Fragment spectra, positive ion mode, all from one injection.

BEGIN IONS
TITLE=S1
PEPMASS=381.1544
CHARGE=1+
201.0908 58 C13H13O2+
215.1065 74 C14H15O2+
229.1220 50 C15H17O2+
243.1019 59 C15H15O3+
243.1382 51 C16H19O2+
257.1174 88 C16H17O3+
271.1329 49 C17H19O3+
275.1279 57 C16H19O4+
285.1123 83 C17H17O4+ (C2H8O4 lost)
303.1230 85 C17H19O5+ (C2H6O3 lost)
317.1386 73 C18H21O5+ (CH2O2 + H2O lost)
345.1331 63 C19H21O6+ (2 H2O lost)
363.1420 80
381.1565 100 C19H25O8+ (precursor)
END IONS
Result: The ion is C19H25O8+. tR 328 s.

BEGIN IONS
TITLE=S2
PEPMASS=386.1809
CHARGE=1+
231.1014 30
245.1170 33 C15H17O3+
263.1281 24 C15H19O4+
273.1122 49 C16H17O4+
277.1077 23 C15H17O5+
291.1228 44 C16H19O5+ (C2H9NO3 lost)
305.1384 51 C17H21O5+ (CH7NO3 lost)
309.1333 27 C16H21O6+ (C2H7NO2 lost)
319.1184 33 C17H19O6+ (CH9NO2 lost)
323.1490 55 C17H23O6+ (CH5NO2 lost)
333.1331 48 C18H21O6+ (2 H2O + NH3 lost)
337.1284 31 C17H21O7+ (CH7NO lost)
351.1439 100 C18H23O7+ (H2O + NH3 lost)
369.1551 51 C18H25O8+ (NH3 lost)
END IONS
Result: C18H28NO8+; most likely C18H24O8 as [M+NH4]+. No structure assigned. tR 335 s.

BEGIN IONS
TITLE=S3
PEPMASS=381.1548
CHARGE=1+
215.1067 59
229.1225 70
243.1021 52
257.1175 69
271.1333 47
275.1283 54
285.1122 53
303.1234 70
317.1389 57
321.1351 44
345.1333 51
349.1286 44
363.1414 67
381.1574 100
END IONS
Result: Unknown. tR 335 s.

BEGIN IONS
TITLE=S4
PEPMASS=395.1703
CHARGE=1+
257.1180 59 C16H17O3+
271.1326 65 C17H19O3+
285.1128 67 C17H17O4+
285.1490 53 C18H21O3+
289.1438 54 C17H21O4+
299.1280 93 C18H19O4+ (C2H8O4 lost)
303.1234 54 C17H19O5+ (C3H8O3 lost)
317.1394 65 C18H21O5+ (C2H6O3 lost)
331.1545 76 C19H23O5+ (CH2O2 + H2O lost)
345.1347 59
359.1492 66 C20H23O6+ (2 H2O lost)
363.1522 53
377.1608 100 C20H25O7+ (H2O lost)
395.1723 74 C20H27O8+ (precursor)
END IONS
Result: C20H27O8+; most likely C20H26O8 as [M+H]+. No structure assigned. tR 334 s.

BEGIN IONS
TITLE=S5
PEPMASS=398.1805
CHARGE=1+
243.1019 23
257.1173 26 C16H17O3+
285.1122 27 C17H17O4+
299.1284 23 C18H19O4+ (CH9NO4 lost)
303.1230 40 C17H19O5+ (C2H9NO3 lost)
317.1386 51 C18H21O5+ (CH7NO3 lost)
321.1342 22 C17H21O6+ (C2H7NO2 lost)
335.1496 50 C18H23O6+ (CH5NO2 lost)
345.1334 38 C19H21O6+ (2 H2O + NH3 lost)
349.1268 32
363.1441 100 C19H23O7+ (H2O + NH3 lost)
363.1814 23
366.1593 26
381.1557 61 C19H25O8+ (NH3 lost)
END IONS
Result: C19H28NO8+; most likely C19H24O8 as [M+NH4]+. No structure assigned. tR 327 s.

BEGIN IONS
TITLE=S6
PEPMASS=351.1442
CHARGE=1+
157.1011 43 C12H13+
203.1065 45 C13H15O2+
227.1065 63 C15H15O2+
231.1012 43 C14H15O3+
245.1171 70 C15H17O3+
259.1331 48 C16H19O3+ (C2H4O4 lost)
273.1123 66 C16H17O4+ (C2H6O3 lost)
287.1283 56 C17H19O4+ (CH2O2 + H2O lost)
291.1241 51
305.1385 64 C17H21O5+ (CH2O2 lost)
315.1594 44
319.1235 42
333.1343 66 C18H21O6+ (H2O lost)
351.1459 100 C18H23O7+ (precursor)
END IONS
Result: The ion is C18H23O7+. tR 333 s.

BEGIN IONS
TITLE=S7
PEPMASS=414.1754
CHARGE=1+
259.0971 34
273.1126 43 C16H17O4+
287.1282 38 C17H19O4+
301.1077 35 C17H17O5+
319.1176 63 C17H19O6+ (C2H9NO3 lost)
333.1332 54 C18H21O6+ (CH7NO3 lost)
347.1122 40 C18H19O7+ (CH9NO2 lost)
351.1441 57 C18H23O7+ (CH5NO2 lost)
361.1275 40 C19H21O7+ (2 H2O + NH3 lost)
361.1654 47
365.1233 49 C18H21O8+ (CH7NO lost)
379.1385 100 C19H23O8+ (H2O + NH3 lost)
379.1764 66
397.1450 62
END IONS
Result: The ion is C19H28NO9+. tR 331 s.

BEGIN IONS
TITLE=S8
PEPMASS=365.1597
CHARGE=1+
171.1168 45 C13H15+
199.1119 43 C14H15O+
213.1277 42 C15H17O+
227.1071 53 C15H15O2+
241.1230 65 C16H17O2+
259.1319 52
269.1175 44 C17H17O3+ (C2H8O4 lost)
287.1286 76 C17H19O4+ (C2H6O3 lost)
301.1437 87 C18H21O4+ (CH2O2 + H2O lost)
305.1405 47
319.1546 56 C18H23O5+ (CH2O2 lost)
329.1386 57 C19H21O5+ (2 H2O lost)
347.1500 89 C19H23O6+ (H2O lost)
365.1619 100 C19H25O7+ (precursor)
END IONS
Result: The ion is C19H25O7+. tR 330 s.

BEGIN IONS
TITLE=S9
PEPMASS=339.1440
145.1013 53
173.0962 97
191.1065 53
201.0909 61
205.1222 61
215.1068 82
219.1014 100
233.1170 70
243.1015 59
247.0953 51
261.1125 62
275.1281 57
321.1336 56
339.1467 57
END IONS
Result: Unknown. tR 330 s.

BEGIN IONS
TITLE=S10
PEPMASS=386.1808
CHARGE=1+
231.1021 25
245.1172 31 C15H17O3+
273.1125 43 C16H17O4+
287.1284 26 C17H19O4+ (CH9NO4 lost)
291.1228 58 C16H19O5+ (C2H9NO3 lost)
305.1385 57 C17H21O5+ (CH7NO3 lost)
309.1336 32 C16H21O6+ (C2H7NO2 lost)
319.1181 31 C17H19O6+ (CH9NO2 lost)
323.1494 47 C17H23O6+ (CH5NO2 lost)
333.1335 50 C18H21O6+ (2 H2O + NH3 lost)
333.1701 24
337.1286 36 C17H21O7+ (CH7NO lost)
351.1441 100 C18H23O7+ (H2O + NH3 lost)
369.1551 63 C18H25O8+ (NH3 lost)
END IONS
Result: C18H28NO8+; most likely C18H24O8 as [M+NH4]+. No structure assigned. tR 328 s.

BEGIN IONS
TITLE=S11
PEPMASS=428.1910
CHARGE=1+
227.1077 28 C15H15O2+
273.1126 33
287.1282 39 C17H19O4+
315.1231 55 C18H19O5+
319.1179 29 C17H19O6+
333.1337 56 C18H21O6+ (C2H9NO3 lost)
347.1493 46 C19H23O6+ (CH7NO3 lost)
351.1447 29 C18H23O7+ (C2H7NO2 lost)
361.1282 43 C19H21O7+ (CH9NO2 lost)
365.1596 50 C19H25O7+ (CH5NO2 lost)
375.1442 58 C20H23O7+ (2 H2O + NH3 lost)
379.1393 37 C19H23O8+ (CH7NO lost)
393.1547 100 C20H25O8+ (H2O + NH3 lost)
411.1695 52
END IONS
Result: C20H30NO9+; most likely C20H26O9 as [M+NH4]+. No structure assigned. tR 330 s.

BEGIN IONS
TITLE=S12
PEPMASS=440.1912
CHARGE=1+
299.1284 38 C18H19O4+
313.1442 27 C19H21O4+
327.1228 40 C19H19O5+
331.1544 26 C19H23O5+
345.1333 47 C19H21O6+ (C2H9NO3 lost)
359.1494 56 C20H23O6+ (CH7NO3 lost)
363.1450 29 C19H23O7+ (C2H7NO2 lost)
373.1282 39 C20H21O7+ (CH9NO2 lost)
377.1618 49
387.1405 48
391.1429 28
405.1537 100 C21H25O8+ (H2O + NH3 lost)
408.1729 34
423.1659 53 C21H27O9+ (NH3 lost)
END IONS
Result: C21H30NO9+; most likely C21H26O9 as [M+NH4]+. No structure assigned. tR 329 s.

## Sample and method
Source given for the study: environmental samples
Acquired on: Q Exactive
Study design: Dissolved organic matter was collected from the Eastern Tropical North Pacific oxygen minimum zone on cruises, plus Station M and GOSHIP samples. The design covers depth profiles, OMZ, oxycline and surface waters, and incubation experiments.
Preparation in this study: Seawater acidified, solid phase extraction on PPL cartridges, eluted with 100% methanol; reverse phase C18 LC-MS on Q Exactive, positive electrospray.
Run details: material: dissolved organic matter from seawater (PPL extract); extract: solid phase extraction (PPL), methanol; method: C18 reverse phase, Q Exactive, positive ESI
Title: Lab ETNP 2017 and 2018
Keywords: DOM, marine metabolomes
Accession: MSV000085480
